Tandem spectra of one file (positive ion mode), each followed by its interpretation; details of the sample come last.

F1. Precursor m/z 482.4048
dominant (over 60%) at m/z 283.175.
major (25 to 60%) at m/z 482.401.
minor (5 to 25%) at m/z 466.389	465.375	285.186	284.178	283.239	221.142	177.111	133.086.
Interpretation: C25H56NO7+; most likely C25H52O7 as [M+NH4]+. No structure assigned. Class: Organooxygen compounds. Retention time: 7.1 min.
Ranked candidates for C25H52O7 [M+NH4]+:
- CCCCCCCCCCCCCOCCOCCOCCOCCOCCOCCO: 30%
- CCCCCCCCCCCC(C)OCCOCCOCCOCCOCCOCCO (in silico): 6%
- CCCCCCC(CCCCC)COCCOCCOCCOCCOCCOCCO: 3%
- not listed: 61%

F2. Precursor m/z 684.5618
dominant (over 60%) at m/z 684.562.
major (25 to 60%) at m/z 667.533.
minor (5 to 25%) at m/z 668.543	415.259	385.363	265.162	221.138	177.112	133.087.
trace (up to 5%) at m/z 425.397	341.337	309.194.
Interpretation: C36H78NO10+; most likely C36H74O10 as [M+NH4]+. No structure assigned. Retention time: 10.0 min.
Ranked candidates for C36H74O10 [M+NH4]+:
- CCCCCCCCCCCCCCCCCCOCCOCCOCCOCCOCCOCCOCCOCCOCCO: 50%
- not listed: 50%

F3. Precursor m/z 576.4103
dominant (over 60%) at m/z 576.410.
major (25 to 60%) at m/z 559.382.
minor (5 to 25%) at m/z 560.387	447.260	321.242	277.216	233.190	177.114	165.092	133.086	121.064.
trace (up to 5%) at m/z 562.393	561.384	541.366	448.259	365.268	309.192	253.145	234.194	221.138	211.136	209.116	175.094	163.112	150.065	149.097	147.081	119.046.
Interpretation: The ion is C30H58NO9+. Retention time: 5.4 min.

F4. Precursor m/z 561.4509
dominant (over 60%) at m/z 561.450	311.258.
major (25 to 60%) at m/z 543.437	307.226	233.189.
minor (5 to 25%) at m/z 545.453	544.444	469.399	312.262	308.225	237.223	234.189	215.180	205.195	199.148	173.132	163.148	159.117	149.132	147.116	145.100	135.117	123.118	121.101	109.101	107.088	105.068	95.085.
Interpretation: The ion is C35H61O5+. Retention time: 10.4 min.

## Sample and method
Organism or sample type: Cyanobacteria
Mass spectrometer: maXis
Study design: A library of fractions from cyanobacterial collections was profiled by LC-MS/MS for natural product discovery on plates 32, 33 and 34. Runs are fractions of different collections plus solvent blanks; no experimental groups are compared.
Data set: Cyanobacteria Plate 32 33 34
